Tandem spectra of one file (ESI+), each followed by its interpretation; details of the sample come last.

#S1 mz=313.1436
171.117:999[C13H15+] 105.070:702[C8H9+] 157.101:589[C12H13+] 159.117:552[C12H15+] 294.955:510 156.094:350 131.086:248[C10H11+] 181.101:185[C14H13+] 143.086:177[C11H11+] 183.117:176[C14H15+] 221.132:176[C17H17+] 145.102:175[C11H13+] 249.127:157[C18H17O+] 169.101:149[C13H13+] 195.117:141[C15H15+] 142.078:138 155.085:128[C12H11+] 85.029:125[C4H5O2+] 79.022:96 168.094:92 119.086:90[C9H11+] 129.070:89[C10H9+] 81.034:80[C5H5O+] 173.133:74[C13H17+] 144.094:68 117.070:68[C9H9+] 206.109:66 193.102:65[C15H13+]
Assignment: Ion formula C19H21O4+; adduct and structure open. Confidence 0.97. RT 129 s.

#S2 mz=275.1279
157.101:999[C12H13+] 105.070:697[C8H9+] 183.117:541[C14H15+] 147.117:270[C11H15+] 201.127:250[C14H17O+] 159.117:244[C12H15+] 79.022:223 145.101:174[C11H13+] 275.124:154 131.086:147[C10H11+] 229.123:143[C15H17O2+] 247.133:127[C15H19O3+] 119.086:108[C9H11+] 211.112:101[C15H15O+] 161.132:99[C12H17+] 175.112:90[C12H15O+] 168.094:83 137.060:81[C8H9O2+] 155.086:81[C12H11+] 171.117:77[C13H15+] 81.071:76[C6H9+] 134.979:74 173.132:72[C13H17+] 93.070:69[C7H9+] 169.101:64[C13H13+] 142.078:63 91.055:60[C7H7+] 56.966:60
Assignment: Ion formula C16H19O4+; adduct and structure open. Confidence 0.98. RT 131 s.

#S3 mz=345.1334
105.070:999[C8H9+] 159.117:638[C12H15+] 207.117:591[C16H15+] 235.112:560[C17H15O+] 193.101:496[C15H13+] 169.101:468[C13H13+] 157.101:448[C12H13+] 281.117:446[C18H17O3+] 263.107:445[C18H15O2+] 253.122:401[C17H17O2+] 173.133:355[C13H17+] 131.086:350[C10H11+] 145.101:338[C11H13+] 181.101:324[C14H13+] 171.117:235[C13H15+] 209.132:220[C16H17+] 127.003:207[C5H3O4+] 299.129:172[C18H19O4+] 192.093:158 183.117:153[C14H15+] 345.133:131[precursor] 167.085:130[C13H11+] 144.094:126 195.117:122[C15H15+] 117.070:114[C9H9+] 142.078:107 156.094:107 155.086:101[C12H11+]
Assignment: Ion formula C19H21O6+; adduct and structure open. Confidence 0.96. RT 132 s.

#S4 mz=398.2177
381.191:999[C20H29O7+] 363.180:688[C20H27O6+] 299.164:334[C19H23O3+] 345.170:312[C20H25O5+] 289.180:295[C18H25O3+] 161.132:263[C12H17+] 145.101:187[C11H13+] 105.070:186[C8H9+] 281.154:152[C19H21O2+] 271.170:115[C18H23O2+] 81.071:114[C6H9+] 143.086:102[C11H11+] 171.117:101[C13H15+] 327.160:97[C20H23O4+] 159.117:97[C12H15+] 113.023:89[C5H5O3+] 189.128:89[C13H17O+] 317.172:88 269.153:87[C18H21O2+] 131.086:86[C10H11+] 287.165:85[C18H23O3+] 107.086:84[C8H11+] 157.102:81[C12H13+] 162.140:77 95.086:74[C7H11+] 147.117:67[C11H15+] 119.086:66[C9H11+] 173.133:60[C13H17+]
Assignment: C20H32NO7+; most likely C20H28O7 as [M+NH4]+. No structure assigned. Confidence 0.97. RT 135 s.

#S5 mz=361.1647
161.133:999[C12H17+] 257.154:470[C17H21O2+] 147.117:389[C11H15+] 361.163:388[precursor] 275.164:313[C17H23O3+] 343.154:310[C20H23O5+] 269.154:302[C18H21O2+] 148.125:274 159.117:264[C12H15+] 177.128:195[C12H17O+] 315.159:185[C19H23O4+] 105.070:169[C8H9+] 287.163:139[C18H23O3+] 297.148:136[C19H21O3+] 131.086:129[C10H11+] 133.101:129[C10H13+] 143.085:116[C11H11+] 206.130:113 241.158:112[C17H21O+] 145.101:108[C11H13+] 173.133:96[C13H17+] 160.125:90 119.086:89[C9H11+] 171.117:87[C13H15+] 109.029:82[C6H5O2+] 81.071:77[C6H9+] 185.133:70[C14H17+] 231.138:67[C15H19O2+]
Assignment: Ion formula C20H25O6+; adduct and structure open. Confidence 0.99. RT 136 s.

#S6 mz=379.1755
361.165:999[C20H25O6+] 343.154:287[C20H23O5+] 147.117:284[C11H15+] 269.154:244[C18H21O2+] 257.154:228[C17H21O2+] 287.164:213[C18H23O3+] 297.149:211[C19H21O3+] 161.133:189[C12H17+] 105.070:179[C8H9+] 159.117:167[C12H15+] 315.158:159[C19H23O4+] 379.170:159 259.168:155[C17H23O2+] 145.101:129[C11H13+] 81.071:123[C6H9+] 171.117:114[C13H15+] 223.150:102[C17H19+] 107.086:102[C8H11+] 241.159:100[C17H21O+] 177.128:100[C12H17O+] 119.086:98[C9H11+] 131.086:96[C10H11+] 185.133:93[C14H17+] 143.086:89[C11H11+] 157.102:87[C12H13+] 173.133:84[C13H17+] 93.071:76[C7H9+] 241.075:48
Assignment: C20H27O7+; most likely C20H26O7 as [M+H]+. No structure assigned. Confidence 0.93. RT 137 s.

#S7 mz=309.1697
291.159:999[C17H23O4+] 235.169:317[C15H23O2+] 199.148:207[C15H19+] 217.159:189[C15H21O+] 309.169:184[precursor] 175.148:181[C13H19+] 245.154:171[C16H21O2+] 107.086:163[C8H11+] 119.086:116[C9H11+] 157.101:103[C12H13+] 185.132:100[C14H17+] 81.071:98[C6H9+] 173.133:89[C13H17+] 95.086:88[C7H11+] 105.070:81[C8H9+] 121.101:75[C9H13+] 263.164:73[C16H23O3+] 143.086:73[C11H11+] 145.101:73[C11H13+] 227.143:72[C16H19O+] 93.070:71[C7H9+] 171.117:61[C13H15+] 273.149:61[C17H21O3+] 179.107:60[C11H15O2+] 183.117:54[C14H15+] 133.101:53[C10H13+] 136.974:48 153.091:47[C9H13O2+]
Assignment: C17H25O5+; most likely C17H24O5 as [M+H]+. No structure assigned. Confidence 0.86. RT 140 s.

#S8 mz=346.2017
346.202:999[precursor] 272.201:137[C18H26NO+] 282.185:125[C19H24NO+] 110.061:103[C6H8NO+] 96.045:82[C5H6NO+] 270.186:78[C18H24NO+] 107.086:67[C8H11+] 105.070:59[C8H9+] 124.076:53[C7H10NO+] 138.092:45[C8H12NO+] 202.122:45[C13H16NO+] 199.149:45[C15H19+] 185.132:43[C14H17+] 131.086:38[C10H11+] 190.123:37[C12H16NO+] 254.154:34[C17H20NO+] 216.139:32[C14H18NO+] 159.117:32[C12H15+] 145.101:32[C11H13+] 119.086:31[C9H11+] 121.102:31[C9H13+] 157.101:30[C12H13+] 82.029:30[C4H4NO+] 318.206:29[C19H28NO3+] 300.196:29[C19H26NO2+] 93.070:29[C7H9+] 173.132:27[C13H17+] 81.070:26[C6H9+]
Assignment: Ion formula C20H28NO4+; adduct and structure open. Confidence 0.97. RT 142 s.

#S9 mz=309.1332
207.138:999[C13H19O2+] 309.133:959[precursor] 147.117:646[C11H15+] 235.133:430[C14H19O3+] 105.070:143[C8H9+] 161.133:130[C12H17+] 157.101:119[C12H13+] 189.128:93[C13H17O+] 191.143:90[C13H19O+] 263.128:75[C15H19O4+] 291.123:74[C16H19O5+] 217.122:69[C14H17O2+] 245.117:64[C15H17O3+] 145.101:62[C11H13+] 173.132:60[C13H17+] 159.117:57[C12H15+] 93.071:53[C7H9+] 171.117:50[C13H15+] 119.086:45[C9H11+]
Assignment: C16H21O6+; most likely C16H20O6 as [M+H]+. No structure assigned. Confidence 0.76. RT 143 s.

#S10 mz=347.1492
347.149:999[precursor] 121.065:300[C8H9O+] 175.112:279[C12H15O+] 161.096:210[C11H13O+] 171.117:107[C13H15+] 189.127:97[C13H17O+] 105.070:73[C8H9+] 190.135:72 161.133:68[C12H17+] 283.133:68[C18H19O3+] 187.112:60[C13H15O+] 286.932:57 203.106:57[C13H15O2+] 119.086:53[C9H11+] 237.127:50[C17H17O+] 159.117:48[C12H15+] 157.101:47[C12H13+] 255.138:41[C17H19O2+] 147.117:40[C11H15+] 329.138:36[C19H21O5+] 147.080:36[C10H11O+] 169.101:36[C13H13+] 265.123:34[C18H17O2+] 131.086:33[C10H11+] 173.096:33[C12H13O+] 199.112:28[C14H15O+] 301.143:27[C18H21O4+] 227.144:25[C16H19O+]
Assignment: C19H23O6+; most likely C19H22O6 as [M+H]+. No structure assigned. Confidence 0.94. RT 144 s.
Possible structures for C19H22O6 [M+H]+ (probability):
- CC1=CC(=O)CC2C1CCC(C)C21CC(C2=CC(O)OC2=O)OC1=O 0.39
- something else 0.61

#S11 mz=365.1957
283.169:999[C19H23O2+] 237.164:445[C18H21+] 329.175:445[C20H25O4+] 223.148:409[C17H19+] 265.158:371[C19H21O+] 119.086:341[C9H11+] 159.117:269[C12H15+] 365.195:266[precursor] 347.185:258[C20H27O5+] 171.117:257[C13H15+] 301.180:235[C19H25O3+] 195.116:207[C15H15+] 145.101:181[C11H13+] 311.164:154[C20H23O3+] 255.175:154[C18H23O+] 183.117:150[C14H15+] 187.148:129[C14H19+] 185.133:126[C14H17+] 169.101:120[C13H13+] 157.101:116[C12H13+] 131.086:110[C10H11+] 173.133:108[C13H17+] 223.114:105 197.133:94[C15H17+] 233.115:92 181.101:91[C14H13+] 209.132:87 105.070:82[C8H9+]
Assignment: C20H29O6+; most likely C20H28O6 as [M+H]+. No structure assigned. Confidence 0.92. RT 146 s.
Possible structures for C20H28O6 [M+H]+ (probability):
- C=C1CC23CC1(O)CCC2C1(C)CC(O)CC(C)(C(=O)O)C1C3C(=O)O 0.07
- CC1(C(=O)O)CCC(O)C2(C)C1CC(O)C13CC(CCC12)C(=CO)C3=O 0.04
- CC1CC2OC(=O)C3(C)CCCC(C)(C23)C1(O)CCC1=CC(=O)OC1O 0.03
- something else 0.86

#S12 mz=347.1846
121.065:999[C8H9O+] 283.169:810[C19H23O2+] 161.096:614[C11H13O+] 223.148:543[C17H19+] 175.112:470[C12H15O+] 237.164:446[C18H21+] 159.117:443[C12H15+] 329.175:434[C20H25O4+] 119.086:393[C9H11+] 171.117:390[C13H15+] 157.101:373[C12H13+] 105.070:334[C8H9+] 265.159:303[C19H21O+] 145.101:264[C11H13+] 131.086:262[C10H11+] 301.180:250[C19H25O3+] 189.127:242[C13H17O+] 195.117:233[C15H15+] 183.117:212[C14H15+] 347.184:194[precursor] 135.117:177[C10H15+] 286.932:176 93.070:174[C7H9+] 147.081:171[C10H11O+] 209.132:168[C16H17+] 181.101:166[C14H13+] 329.138:160 147.117:159[C11H15+]
Assignment: Ion formula C20H27O5+; adduct and structure open. Confidence 0.98. RT 146 s.

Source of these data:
Organism: Tabernaemontana coffeoides
Instrument: Q Exactive
Method: Q Exactive, reverse phase C18, ESI positive
Material: leaves
Extract: ethyl acetate (100%)
Study: sdiv ecometabolomics toydataset
Repository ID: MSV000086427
